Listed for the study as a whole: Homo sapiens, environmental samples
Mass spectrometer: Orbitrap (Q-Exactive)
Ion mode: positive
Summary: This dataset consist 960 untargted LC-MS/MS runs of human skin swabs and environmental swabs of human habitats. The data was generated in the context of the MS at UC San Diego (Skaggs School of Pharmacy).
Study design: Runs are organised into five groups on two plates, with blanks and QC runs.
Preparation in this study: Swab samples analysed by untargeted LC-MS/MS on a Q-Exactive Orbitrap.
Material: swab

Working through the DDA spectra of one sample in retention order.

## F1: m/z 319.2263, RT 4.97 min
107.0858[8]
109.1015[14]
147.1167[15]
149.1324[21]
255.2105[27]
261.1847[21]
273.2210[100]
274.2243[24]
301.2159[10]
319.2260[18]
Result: Ion formula C20H31O3+; adduct and structure open. Class: Prenol lipids.
Annotated peaks: 107.0858 C8H11+; 109.1015 C8H13+; 147.1167 C11H15+; 149.1324 C11H17+; 255.2105 C19H27+ loss of CH2O2 + H2O; 261.1847 C17H25O2+ loss of C3H6O; 273.2210 C19H29O+ loss of CH2O2; 301.2159 C20H29O2+ loss of H2O; 319.2260 C20H31O3+ (precursor)

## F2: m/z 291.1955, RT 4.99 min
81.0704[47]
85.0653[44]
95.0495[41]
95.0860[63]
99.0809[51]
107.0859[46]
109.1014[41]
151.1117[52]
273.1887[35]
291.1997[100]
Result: Unknown.

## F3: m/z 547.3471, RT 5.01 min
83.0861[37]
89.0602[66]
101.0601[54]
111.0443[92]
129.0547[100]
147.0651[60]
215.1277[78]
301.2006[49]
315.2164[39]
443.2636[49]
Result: Level 4: C28H50O10 | [M+H]+.
Annotated peaks: 83.0861 C6H11+; 89.0602 C4H9O2+; 101.0601 C5H9O2+; 111.0443 C6H7O2+; 129.0547 C6H9O3+; 147.0651 C6H11O4+; 215.1277 C11H19O4+; 301.2006 C16H29O5+; 315.2164 C17H31O5+; 443.2636 C23H39O8+

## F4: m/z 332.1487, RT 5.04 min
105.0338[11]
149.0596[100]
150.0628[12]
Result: C18H18O5, seen as [M+NH4]+; assigned to Diethylene glycol dibenzoate, O=C(OCCOCCOC(=O)c1ccccc1)c1ccccc1. Class: Benzene and substituted derivatives.
Candidates for C18H18O5 [M+NH4]+, with the chance of each: Diethylene glycol dibenzoate, O=C(OCCOCCOC(=O)c1ccccc1)c1ccccc1: 0.97; something else: 0.03
Annotated peaks: 105.0338 C7H5O+ benzoyl; 149.0596 C9H9O2+ (*CCOC(=O)c1ccccc1)

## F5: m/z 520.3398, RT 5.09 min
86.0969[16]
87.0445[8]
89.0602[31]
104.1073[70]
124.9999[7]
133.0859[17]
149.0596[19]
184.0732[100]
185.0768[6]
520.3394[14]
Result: Level 3: LPC 18:2 | C26H50NO7P | [M+H]+. Double-bond position and branching are not determined.
Annotated peaks: 86.0969 C5H12N+; 87.0445 C4H7O2+; 104.1073 C5H14NO+; 124.9999 C2H6O4P+; 149.0596 C9H9O2+; 184.0732 C5H15NO4P+; 520.3394 C26H51NO7P+ (precursor)

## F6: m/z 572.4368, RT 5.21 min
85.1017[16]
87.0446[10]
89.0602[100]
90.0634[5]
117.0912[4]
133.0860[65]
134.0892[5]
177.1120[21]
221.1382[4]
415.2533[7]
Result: Level 3: related to the [M+NH4]+ ion of Polidocanol, CCCCCCCCCCCCOCCOCCOCCOCCOCCOCCOCCOCCOCCO, with -C2H4 (-28.0313 Da). Likely C28H58O10, observed as [M+NH4]+. Most simply C2H4 fewer (chain two carbons shorter), position undetermined. Treat the relationship as a lead only.
Annotated peaks: 85.1017 C6H13+; 87.0446 C4H7O2+; 89.0602 C4H9O2+; 117.0912 C6H13O2+; 221.1382 C10H21O5+; 415.2533 C18H39O10+

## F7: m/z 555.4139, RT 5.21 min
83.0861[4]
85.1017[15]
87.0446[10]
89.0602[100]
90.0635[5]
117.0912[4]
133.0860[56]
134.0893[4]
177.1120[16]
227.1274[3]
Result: Ion formula C28H59O10+; adduct and structure open. Class: Organooxygen compounds.
Annotated peaks: 85.1017 C6H13+; 87.0446 C4H7O2+; 89.0602 C4H9O2+

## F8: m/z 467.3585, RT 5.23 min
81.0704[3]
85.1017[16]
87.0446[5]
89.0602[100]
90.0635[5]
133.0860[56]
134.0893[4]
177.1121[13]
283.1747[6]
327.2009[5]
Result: C24H51O8+; most likely C24H50O8 as [M+H]+. No structure assigned. Class: Organooxygen compounds.
Candidates for C24H50O8 [M+H]+, with the chance of each: CCCCCCCCCCOCCOCCOCCOCCOCCOCCOCCO: 0.47; something else: 0.53
Annotated peaks: 85.1017 C6H13+; 87.0446 C4H7O2+; 89.0602 C4H9O2+; 283.1747 C12H27O7+; 327.2009 C14H31O8+

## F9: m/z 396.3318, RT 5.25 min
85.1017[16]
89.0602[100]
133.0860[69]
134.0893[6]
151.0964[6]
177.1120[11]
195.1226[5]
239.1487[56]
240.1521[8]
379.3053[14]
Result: C20H46NO6+; most likely C20H42O6 as [M+NH4]+. No structure assigned. Class: Organooxygen compounds.
Candidates for C20H42O6 [M+NH4]+, with the chance of each: 2-[2-[2-[2-(2-decoxyethoxy)ethoxy]ethoxy]ethoxy]ethanol, CCCCCCCCCCOCCOCCOCCOCCOCCO: 0.52; CCCCC(C)CCCCOCCOCCOCCOCCOCCO: 0.06; CCCCCCC(C)CCOCCOCCOCCOCCOCCO: 0.05; CC(C)CCCCCCCOCCOCCOCCOCCOCCO: 0.04; CCCCCC(C)CCCOCCOCCOCCOCCOCCO: 0.04; something else: 0.29
Annotated peaks: 85.1017 C6H13+; 89.0602 C4H9O2+; 151.0964 C6H15O4+; 195.1226 C8H19O5+; 239.1487 C10H23O6+; 379.3053 C20H43O6+ loss of NH3

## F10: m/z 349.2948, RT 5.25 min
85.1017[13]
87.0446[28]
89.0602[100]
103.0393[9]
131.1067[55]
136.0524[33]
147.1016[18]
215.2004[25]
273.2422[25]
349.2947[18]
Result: C19H41O5+; most likely C19H40O5 as [M+H]+. No structure assigned.
Annotated peaks: 85.1017 C6H13+; 87.0446 C4H7O2+; 103.0393 C4H7O3+; 131.1067 C7H15O2+; 147.1016 C7H15O3+; 215.2004 C13H27O2+; 273.2422 C16H33O3+ loss of C3H8O2; 349.2947 C19H41O5+ (precursor)

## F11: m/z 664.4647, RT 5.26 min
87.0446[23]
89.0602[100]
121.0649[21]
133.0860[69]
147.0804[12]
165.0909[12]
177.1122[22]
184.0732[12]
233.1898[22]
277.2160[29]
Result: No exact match. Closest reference: Nonoxynol-9, CCCCCCCCCc1ccc(OCCOCCOCCOCCOCCOCCOCCOCCOCCO)cc1 ([M+NH4]+ 634.4525), shifted by +30.0106 (+CH2O). Ion C34H66NO11+, neutral C34H62O11. The link is tentative.
Annotated peaks: 87.0446 C4H7O2+; 89.0602 C4H9O2+; 121.0649 C8H9O+; 147.0804 C10H11O+; 165.0909 C10H13O2+; 277.2160 C18H29O2+

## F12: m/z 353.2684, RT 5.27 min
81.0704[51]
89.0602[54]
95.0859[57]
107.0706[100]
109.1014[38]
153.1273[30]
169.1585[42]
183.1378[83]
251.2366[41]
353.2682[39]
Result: Ion formula C21H37O4+; adduct and structure open.
Annotated peaks: 81.0704 C6H9+; 95.0859 C7H11+; 107.0706 C4H11O3+; 109.1014 C8H13+; 153.1273 C10H17O+; 169.1585 C11H21O+; 183.1378 C11H19O2+; 251.2366 C17H31O+; 353.2682 C21H37O4+ (precursor)
